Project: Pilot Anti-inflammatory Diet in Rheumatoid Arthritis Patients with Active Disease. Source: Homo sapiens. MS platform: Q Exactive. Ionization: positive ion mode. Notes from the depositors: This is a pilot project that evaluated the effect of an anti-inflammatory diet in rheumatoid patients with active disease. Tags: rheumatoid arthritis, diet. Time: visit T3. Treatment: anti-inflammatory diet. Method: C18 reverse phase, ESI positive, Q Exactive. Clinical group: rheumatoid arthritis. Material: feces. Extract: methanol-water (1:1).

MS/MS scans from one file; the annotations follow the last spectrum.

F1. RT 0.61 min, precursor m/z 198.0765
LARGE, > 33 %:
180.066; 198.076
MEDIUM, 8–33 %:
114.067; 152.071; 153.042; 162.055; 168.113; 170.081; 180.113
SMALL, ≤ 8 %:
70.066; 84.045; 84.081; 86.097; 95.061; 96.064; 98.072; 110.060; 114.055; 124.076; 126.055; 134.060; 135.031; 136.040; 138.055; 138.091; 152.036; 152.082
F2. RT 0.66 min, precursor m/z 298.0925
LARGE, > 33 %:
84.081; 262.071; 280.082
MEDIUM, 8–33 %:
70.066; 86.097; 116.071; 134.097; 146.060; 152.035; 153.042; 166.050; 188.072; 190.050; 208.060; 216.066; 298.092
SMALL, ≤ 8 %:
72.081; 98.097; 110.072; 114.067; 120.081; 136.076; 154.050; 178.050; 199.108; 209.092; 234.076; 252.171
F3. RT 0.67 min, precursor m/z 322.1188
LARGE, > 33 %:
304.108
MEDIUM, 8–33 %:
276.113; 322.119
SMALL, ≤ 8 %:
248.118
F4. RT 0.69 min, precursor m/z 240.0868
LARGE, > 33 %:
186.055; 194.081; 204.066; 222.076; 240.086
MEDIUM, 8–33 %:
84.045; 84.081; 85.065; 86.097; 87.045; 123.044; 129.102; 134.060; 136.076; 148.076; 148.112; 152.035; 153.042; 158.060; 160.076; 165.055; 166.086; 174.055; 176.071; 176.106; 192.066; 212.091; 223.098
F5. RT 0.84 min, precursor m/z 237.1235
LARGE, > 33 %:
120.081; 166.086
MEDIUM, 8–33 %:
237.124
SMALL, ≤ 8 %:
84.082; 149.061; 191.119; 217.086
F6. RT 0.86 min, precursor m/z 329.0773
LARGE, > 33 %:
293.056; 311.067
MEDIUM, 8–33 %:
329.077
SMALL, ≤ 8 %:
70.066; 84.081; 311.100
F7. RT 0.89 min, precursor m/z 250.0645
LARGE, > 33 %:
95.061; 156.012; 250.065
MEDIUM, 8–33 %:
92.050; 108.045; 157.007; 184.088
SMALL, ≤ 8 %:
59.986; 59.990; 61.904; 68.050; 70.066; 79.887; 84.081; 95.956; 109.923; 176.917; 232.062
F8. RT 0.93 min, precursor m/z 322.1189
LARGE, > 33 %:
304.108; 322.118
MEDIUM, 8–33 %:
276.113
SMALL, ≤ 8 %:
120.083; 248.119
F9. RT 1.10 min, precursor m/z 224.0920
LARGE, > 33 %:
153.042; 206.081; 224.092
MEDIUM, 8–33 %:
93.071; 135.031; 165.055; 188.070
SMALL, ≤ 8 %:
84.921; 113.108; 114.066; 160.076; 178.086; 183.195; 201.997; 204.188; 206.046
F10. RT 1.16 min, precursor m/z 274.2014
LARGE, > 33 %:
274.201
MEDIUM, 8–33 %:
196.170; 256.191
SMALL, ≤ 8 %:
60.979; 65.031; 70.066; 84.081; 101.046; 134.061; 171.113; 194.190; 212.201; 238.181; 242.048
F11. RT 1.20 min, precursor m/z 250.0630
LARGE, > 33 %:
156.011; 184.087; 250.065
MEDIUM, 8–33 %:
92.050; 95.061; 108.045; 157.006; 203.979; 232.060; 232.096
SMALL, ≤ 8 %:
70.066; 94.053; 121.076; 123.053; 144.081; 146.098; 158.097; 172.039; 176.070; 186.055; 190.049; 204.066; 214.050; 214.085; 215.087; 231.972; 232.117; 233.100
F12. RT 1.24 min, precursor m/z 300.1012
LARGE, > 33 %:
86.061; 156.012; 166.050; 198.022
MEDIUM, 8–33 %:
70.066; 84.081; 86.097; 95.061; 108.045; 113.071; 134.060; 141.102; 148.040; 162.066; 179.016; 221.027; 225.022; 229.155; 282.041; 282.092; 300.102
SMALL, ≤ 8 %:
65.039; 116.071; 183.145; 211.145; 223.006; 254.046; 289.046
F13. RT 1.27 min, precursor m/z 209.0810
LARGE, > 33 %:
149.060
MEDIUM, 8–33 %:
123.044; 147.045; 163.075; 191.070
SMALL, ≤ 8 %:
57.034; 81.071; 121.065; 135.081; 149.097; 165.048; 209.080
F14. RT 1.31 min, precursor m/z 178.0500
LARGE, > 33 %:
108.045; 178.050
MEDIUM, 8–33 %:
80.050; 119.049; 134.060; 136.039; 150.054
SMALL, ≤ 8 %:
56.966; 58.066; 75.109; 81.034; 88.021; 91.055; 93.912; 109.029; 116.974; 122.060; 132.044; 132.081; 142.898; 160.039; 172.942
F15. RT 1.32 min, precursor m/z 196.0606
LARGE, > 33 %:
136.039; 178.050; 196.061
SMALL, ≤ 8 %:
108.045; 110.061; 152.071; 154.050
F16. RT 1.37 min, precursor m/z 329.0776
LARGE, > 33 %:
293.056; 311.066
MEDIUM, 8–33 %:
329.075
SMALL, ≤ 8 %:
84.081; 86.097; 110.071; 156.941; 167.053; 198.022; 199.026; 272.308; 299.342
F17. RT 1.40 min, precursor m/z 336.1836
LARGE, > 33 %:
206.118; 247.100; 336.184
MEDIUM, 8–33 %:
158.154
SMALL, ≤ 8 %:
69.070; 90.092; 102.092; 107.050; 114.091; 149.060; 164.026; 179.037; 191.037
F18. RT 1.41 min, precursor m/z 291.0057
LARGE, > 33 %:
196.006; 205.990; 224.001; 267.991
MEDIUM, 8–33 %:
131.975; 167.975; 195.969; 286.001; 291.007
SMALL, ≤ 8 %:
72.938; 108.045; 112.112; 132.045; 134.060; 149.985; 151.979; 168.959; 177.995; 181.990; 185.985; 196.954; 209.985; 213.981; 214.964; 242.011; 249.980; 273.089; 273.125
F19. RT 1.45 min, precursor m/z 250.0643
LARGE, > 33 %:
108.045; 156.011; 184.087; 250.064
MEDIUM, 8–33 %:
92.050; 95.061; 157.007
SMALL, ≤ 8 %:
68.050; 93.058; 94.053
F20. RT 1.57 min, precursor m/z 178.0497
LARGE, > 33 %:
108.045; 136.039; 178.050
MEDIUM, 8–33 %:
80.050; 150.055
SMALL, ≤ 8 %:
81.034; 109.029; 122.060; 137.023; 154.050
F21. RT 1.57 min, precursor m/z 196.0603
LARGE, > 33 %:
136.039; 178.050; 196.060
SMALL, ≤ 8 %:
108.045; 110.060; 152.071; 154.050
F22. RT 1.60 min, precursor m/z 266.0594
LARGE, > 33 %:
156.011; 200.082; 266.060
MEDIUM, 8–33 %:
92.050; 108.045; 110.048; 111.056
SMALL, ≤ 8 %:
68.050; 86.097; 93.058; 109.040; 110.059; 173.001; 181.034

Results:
F1 (198.0765): Ion C9H12NO4+, likely [M+H]+ of C9H11NO4; structure open.
Candidates for C9H11NO4 [M+H]+, with the chance of each: 0.20 O=C(O)c1ccc(O)c(NCCO)c1 (in silico) | 0.05 2-hydroxy-5-(2-hydroxyethylamino)benzoic acid, O=C(O)c1cc(NCCO)ccc1O | 0.75 not listed
Peak assignments: 198.076 = precursor | 180.066 = C9H10NO3+ (loss of H2O) | 170.081 = C8H12NO3+ (loss of CO) | 162.055 = C9H8NO2+ (loss of 2 H2O) | 153.042 = C7H7NO3+• | 152.071 = C8H10NO2+ (loss of CH2O2) | 134.060 = C8H8NO+ (loss of CH2O2 + H2O) | 126.055 = C6H8NO2+ (loss of C3H4O2) | 124.076 = C7H10NO+ (loss of C2H2O3) | 84.081 = C5H10N+ (loss of C4H2O4) | 84.045 = C4H6NO+ (loss of C5H6O3) | 70.066 = C4H8N+ (loss of C5H4O4)
F2 (298.0925): Ion C13H16NO7+, likely [M+H]+ of C13H15NO7; structure open.
Peak assignments: 298.092 = precursor | 280.082 = C13H14NO6+ (loss of H2O) | 262.071 = C13H12NO5+ (loss of 2 H2O) | 234.076 = C12H12NO4+ (loss of CH2O2 + H2O) | 216.066 = C12H10NO3+ (loss of CH6O4) | 208.060 = C10H10NO4+ (loss of C3H6O3) | 190.050 = C10H8NO3+ (loss of C3H8O4) | 188.072 = C11H10NO2+ (loss of C2H6O5) | 178.050 = C9H8NO3+ (loss of C4H8O4) | 166.050 = C8H8NO3+ (loss of C5H8O4) | 154.050 = C7H8NO3+ (loss of C6H8O4) | 153.042 = C7H7NO3+• | 152.035 = C7H6NO3+ (loss of C6H10O4) | 146.060 = C9H8NO+ (loss of C4H8O6) | 136.076 = C8H10NO+ (loss of C5H6O6) | 134.097 = C9H12N+ (loss of C4H4O7) | 120.081 = C8H10N+ (loss of C5H6O7) | 116.071 = C5H10NO2+ (loss of C8H6O5) | 98.097 = C6H12N+ (loss of C7H4O7) | 86.097 = C5H12N+ | 84.081 = C5H10N+ | 72.081 = C4H10N+ | 70.066 = C4H8N+
F3 (322.1188): Ion C18H16N3O3+, likely [M+H]+ of C18H15N3O3; structure open.
Candidates for C18H15N3O3 [M+H]+, with the chance of each: 0.50 Brevianamide M, O=C1NC(O)c2nc3ccccc3c(=O)n2C1Cc1ccccc1 | 0.05 O=C1C2=C(C3=NCCc4c[nH]c1c43)C1(C=CC(=O)C3OC31)CCN2 (in silico) | 0.45 not listed
Peak assignments: 322.119 = precursor | 304.108 = C18H14N3O2+ (loss of H2O) | 276.113 = C17H14N3O+ (loss of CH2O2)
F4 (240.0868): Ion formula C11H14NO5+; adduct and structure open.
Peak assignments: 240.086 = precursor | 222.076 = C11H12NO4+ (loss of H2O) | 212.091 = C10H14NO4+ (loss of CO) | 204.066 = C11H10NO3+ (loss of 2 H2O) | 194.081 = C10H12NO3+ (loss of CH2O2) | 192.066 = C10H10NO3+ (loss of CH4O2) | 186.055 = C11H8NO2+ (loss of 3 H2O) | 176.071 = C10H10NO2+ (loss of CH2O2 + H2O) | 174.055 = C10H8NO2+ (loss of CH6O3) | 166.086 = C9H12NO2+ (loss of C2H2O3) | 165.055 = C9H9O3+ (loss of C2H5NO2) | 160.076 = C10H10NO+ (loss of CH4O4) | 158.060 = C10H8NO+ (loss of CH6O4) | 153.042 = C7H7NO3+• | 152.035 = C7H6NO3+ (loss of C4H8O2) | 148.076 = C9H10NO+ (loss of C2H4O4) | 136.076 = C8H10NO+ (loss of C3H4O4) | 134.060 = C8H8NO+ (loss of C3H6O4) | 123.044 = C7H7O2+ (loss of C4H7NO3) | 87.045 = C4H7O2+ (loss of C7H7NO3) | 85.065 = C5H9O+ (loss of C6H5NO4) | 84.081 = C5H10N+ (loss of C6H4O5) | 84.045 = C4H6NO+ (loss of C7H8O4)
F5 (237.1235): Ion C12H17N2O3+, likely [M+H]+ of C12H16N2O3; structure open. Estimated probability 0.99.
Candidates for C12H16N2O3 [M+H]+, with the chance of each: 0.31 Ala-phe, CC(N)C(=O)NC(Cc1ccccc1)C(=O)O | 0.69 not listed
Peak assignments: 237.124 = precursor | 191.119 = C11H15N2O+ (loss of CH2O2) | 166.086 = C9H12NO2+ (loss of C3H5NO) | 149.061 = C9H9O2+ (loss of C3H8N2O) | 120.081 = C8H10N+ (loss of C4H7NO3) | 84.082 = C5H10N+ (loss of C7H7NO3)
F6 (329.0773): Ion C16H13N2O6+, likely [M+H]+ of C16H12N2O6; structure open. Estimated probability 0.98.
Candidates for C16H12N2O6 [M+H]+, with the chance of each: 0.25 Actinocin, Cc1c2oc3c(C)ccc(C(=O)O)c3nc-2c(C(=O)O)c(N)c1=O | 0.08 O=C(O)c1cccc(N=CC=Nc2cccc(C(=O)O)c2O)c1O | 0.06 O=C(O)c1cc(N=CC=Nc2ccc(O)c(C(=O)O)c2)ccc1O | 0.04 O=C(O)c1ccc(N=CC=Nc2ccc(C(=O)O)c(O)c2)cc1O | 0.57 not listed
Peak assignments: 329.077 = precursor | 311.067 = C16H11N2O5+ (loss of H2O) | 293.056 = C16H9N2O4+ (loss of 2 H2O)
F7 (250.0645): C11H11N3O2S, seen as [M+H]+. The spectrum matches Sulfapyridine, Nc1ccc(S(=O)(=O)Nc2ccccn2)cc1 (MSI level 2). Compound class: Benzenoids / Benzene and substituted derivatives.
Peak assignments: 250.065 = precursor | 184.088 = C11H10N3+ (loss of H2O2S) | 157.007 = C5H5N2O2S+ (*S(=O)(=O)Nc1ccccn1) | 156.012 = C6H6NO2S+ (*S(=O)(=O)c1ccc(N)cc1) | 108.045 = C6H6NO+ (loss of C5H6N2OS) | 95.061 = C5H7N2+ (*Nc1ccccn1) | 92.050 = C6H6N+ (*c1ccc(N)cc1)
F8 (322.1189): Ion C18H16N3O3+, likely [M+H]+ of C18H15N3O3; structure open. Estimated probability 0.87.
Candidates for C18H15N3O3 [M+H]+, with the chance of each: 0.50 Brevianamide M, O=C1NC(O)c2nc3ccccc3c(=O)n2C1Cc1ccccc1 | 0.05 O=C1C2=C(C3=NCCc4c[nH]c1c43)C1(C=CC(=O)C3OC31)CCN2 (in silico) | 0.45 not listed
Peak assignments: 322.118 = precursor | 304.108 = C18H14N3O2+ (loss of H2O) | 276.113 = C17H14N3O+ (loss of CH2O2)
F9 (224.0920): Ion formula C11H14NO4+; adduct and structure open. Class: Benzene and substituted derivatives.
Peak assignments: 224.092 = precursor | 206.081 = C11H12NO3+ (loss of H2O) | 188.070 = C11H10NO2+ (loss of 2 H2O) | 178.086 = C10H12NO2+ (loss of CH2O2) | 165.055 = C9H9O3+ (loss of C2H5NO) | 160.076 = C10H10NO+ (loss of CH2O2 + H2O) | 153.042 = C7H7NO3+• | 93.071 = C7H9+ (loss of C4H5NO4)
F10 (274.2014): Ion C14H28NO4+, likely [M+H]+ of C14H27NO4; structure open. Estimated probability 0.90.
Peak assignments: 274.201 = precursor | 256.191 = C14H26NO3+ (loss of H2O) | 238.181 = C14H24NO2+ (loss of 2 H2O) | 212.201 = C13H26NO+ (loss of CH2O3) | 196.170 = C12H22NO+ (loss of C2H6O3) | 194.190 = C13H24N+ (loss of CH4O4) | 134.061 = C8H8NO+ (loss of C6H20O3) | 84.081 = C5H10N+ (loss of C9H18O4) | 70.066 = C4H8N+
F11 (250.0630): [M+H]+ of C11H11N3O2S: Sulfapyridine, Nc1ccc(S(=O)(=O)Nc2ccccn2)cc1. Estimated probability 0.91.
Candidates for C11H11N3O2S [M+H]+, with the chance of each: 0.91 Sulfapyridine, Nc1ccc(S(=O)(=O)Nc2ccccn2)cc1 | 0.09 not listed
Peak assignments: 250.065 = precursor | 184.087 = C11H10N3+ (loss of H2O2S) | 176.070 = C10H10NO2+ (loss of CH2N2S) | 172.039 = C10H6NO2+ (loss of CH6N2S) | 158.097 = C11H12N+ (loss of N2O2S) | 157.006 = C5H5N2O2S+ (*S(=O)(=O)Nc1ccccn1) | 156.011 = C6H6NO2S+ (*S(=O)(=O)c1ccc(N)cc1) | 144.081 = C10H10N+ (loss of CH2N2O2S) | 108.045 = C6H6NO+ (loss of C5H6N2OS) | 95.061 = C5H7N2+ (*Nc1ccccn1) | 92.050 = C6H6N+ (*c1ccc(N)cc1) | 70.066 = C4H8N+ (loss of C7H4N2O2S)
F12 (300.1012): Ion C12H18N3O4S+, likely [M+H]+ of C12H17N3O4S; structure open. Estimated probability 0.85.
Candidates, with the chance of each: 0.07 N-[2-[(4-acetamidophenyl)sulfonylamino]ethyl]acetamide, CC(=O)NCCNS(=O)(=O)c1ccc(NC(C)=O)cc1 as [M+H]+ | 0.04 N-[4-(2-oxopyrrolidin-1-yl)sulfonylphenyl]acetamide, CC(=O)Nc1ccc(S(=O)(=O)N2CCCC2=O)cc1 as [M+NH4]+ | 0.89 not listed
Peak assignments: 300.102 = precursor | 225.022 = C10H9O4S+ (loss of C2H9N3) | 221.027 = C11H9O3S+ (loss of CH9N3O) | 198.022 = C8H8NO3S+ (loss of C4H10N2O) | 179.016 = C9H7O2S+ (loss of C3H11N3O2) | 166.050 = C8H8NO3+ (loss of C4H10N2OS) | 162.066 = C8H8N3O+ (loss of C4H10O3S) | 156.012 = C6H6NO2S+ (loss of C6H12N2O2) | 148.040 = C8H6NO2+ (loss of C4H12N2O2S) | 141.102 = C7H13N2O+ (loss of C5H5NO3S) | 134.060 = C8H8NO+ (loss of C4H10N2O3S) | 116.071 = C5H10NO2+ (loss of C7H8N2O2S) | 113.071 = C5H9N2O+ (loss of C7H9NO3S) | 108.045 = C6H6NO+ (loss of C6H12N2O3S) | 95.061 = C5H7N2+ | 86.097 = C5H12N+ | 86.061 = C4H8NO+ | 84.081 = C5H10N+ | 70.066 = C4H8N+ | 65.039 = C5H5+
F13 (209.0810): Ion formula C11H13O4+; adduct and structure open. Estimated probability 1.00.
Peak assignments: 209.080 = precursor | 191.070 = C11H11O3+ (loss of H2O) | 163.075 = C10H11O2+ (loss of CH2O2) | 149.060 = C9H9O2+ (loss of C2H4O2) | 147.045 = C9H7O2+ (loss of C2H6O2) | 123.044 = C7H7O2+ (loss of C4H6O2) | 121.065 = C8H9O+ (loss of C3H4O3)
F14 (178.0500): Ion formula C9H8NO3+; adduct and structure open. Class: Benzene and substituted derivatives.
Peak assignments: 178.050 = precursor | 160.039 = C9H6NO2+ (loss of H2O) | 150.054 = C8H8NO2+ (loss of CO) | 136.039 = C7H6NO2+ (loss of C2H2O) | 134.060 = C8H8NO+ (loss of CO2) | 132.044 = C8H6NO+ (loss of CH2O2) | 122.060 = C7H8NO+ (loss of C2O2) | 119.049 = C8H7O+ (loss of CHNO2) | 109.029 = C6H5O2+ (loss of C3H3NO) | 108.045 = C6H6NO+ (loss of C3H2O2) | 91.055 = C7H7+ (loss of C2HNO3) | 81.034 = C5H5O+ (loss of C4H3NO2) | 80.050 = C5H6N+ (loss of C4H2O3)
F15 (196.0606): Ion C9H10NO4+, likely [M+H]+ of C9H9NO4; structure open.
Peak assignments: 196.061 = precursor | 178.050 = C9H8NO3+ (loss of H2O) | 154.050 = C7H8NO3+ (loss of C2H2O) | 152.071 = C8H10NO2+ (loss of CO2) | 136.039 = C7H6NO2+ (loss of C2H4O2) | 108.045 = C6H6NO+ (loss of C3H4O3)
F16 (329.0776): Ion C16H13N2O6+, likely [M+H]+ of C16H12N2O6; structure open. Estimated probability 0.91.
Candidates for C16H12N2O6 [M+H]+, with the chance of each: 0.21 Actinocin, Cc1c2oc3c(C)ccc(C(=O)O)c3nc-2c(C(=O)O)c(N)c1=O | 0.11 O=C(O)c1cc(N=CC=Nc2ccc(O)c(C(=O)O)c2)ccc1O | 0.07 O=C(O)c1cccc(N=CC=Nc2cccc(C(=O)O)c2O)c1O | 0.06 O=C(O)c1cc(C=NN=Cc2ccc(O)c(C(=O)O)c2)ccc1O | 0.55 not listed
Peak assignments: 329.075 = precursor | 311.066 = C16H11N2O5+ (loss of H2O) | 293.056 = C16H9N2O4+ (loss of 2 H2O)
F17 (336.1836): Level 3: C18H26ClN3O | [M+H]+ | Hydroxychloroquine or isomer | CCN(CCO)CCCC(C)Nc1ccnc2cc(Cl)ccc12.
Peak assignments: 336.184 = precursor | 247.100 = C14H16ClN2+ (loss of C4H11NO) | 191.037 = C10H8ClN2+ (loss of C8H19NO) | 179.037 = C9H8ClN2+ (loss of C9H19NO) | 164.026 = C9H7ClN+ (loss of C9H20N2O) | 158.154 = C9H20NO+ (loss of C9H7ClN2) | 102.092 = C5H12NO+ | 90.092 = C4H12NO+ | 69.070 = C5H9+
F18 (291.0057): Unassigned.
F19 (250.0643): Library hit: Sulfapyridine; C11H11N3O2S; [M+H]+; O=S(=O)(Nc1ccccn1)c1ccc(N)cc1.
Peak assignments: 250.064 = precursor | 184.087 = C11H10N3+ (loss of H2O2S) | 157.007 = C5H5N2O2S+ (*S(=O)(=O)Nc1ccccn1) | 156.011 = C6H6NO2S+ (*S(=O)(=O)c1ccc(N)cc1) | 108.045 = C6H6NO+ (loss of C5H6N2OS) | 95.061 = C5H7N2+ (*Nc1ccccn1) | 92.050 = C6H6N+ (*c1ccc(N)cc1)
F20 (178.0497): Ion formula C9H8NO3+; adduct and structure open. Class: Benzene and substituted derivatives.
Peak assignments: 178.050 = precursor | 150.055 = C8H8NO2+ (loss of CO) | 137.023 = C7H5O3+ (loss of C2H3N) | 136.039 = C7H6NO2+ (loss of C2H2O) | 122.060 = C7H8NO+ (loss of C2O2) | 109.029 = C6H5O2+ (loss of C3H3NO) | 108.045 = C6H6NO+ (loss of C3H2O2) | 81.034 = C5H5O+ (loss of C4H3NO2) | 80.050 = C5H6N+ (loss of C4H2O3)
F21 (196.0603): Ion C9H10NO4+, likely [M+H]+ of C9H9NO4; structure open.
Peak assignments: 196.060 = precursor | 178.050 = C9H8NO3+ (loss of H2O) | 152.071 = C8H10NO2+ (loss of CO2) | 136.039 = C7H6NO2+ (loss of C2H4O2) | 108.045 = C6H6NO+ (loss of C3H4O3)
F22 (266.0594): Ion C11H12N3O3S+, likely [M+H]+ of C11H11N3O3S; structure open.
Candidates for C11H11N3O3S [M+H]+, with the chance of each: 0.36 5-Hydroxysulfapyridine, Nc1ccc(S(=O)(=O)Nc2ccc(O)cn2)cc1 | 0.05 Nc1ccc(S(=O)(=O)Nc2ncccc2O)cc1 (in silico) | 0.59 not listed
Peak assignments: 266.060 = precursor | 200.082 = C11H10N3O+ (loss of H2O2S) | 173.001 = C5H5N2O3S+ (loss of C6H7N) | 156.011 = C6H6NO2S+ (loss of C5H6N2O) | 111.056 = C5H7N2O+ (loss of C6H5NO2S) | 110.048 = C5H6N2O+• | 108.045 = C6H6NO+ (loss of C5H6N2O2S) | 92.050 = C6H6N+ (loss of C5H6N2O3S)
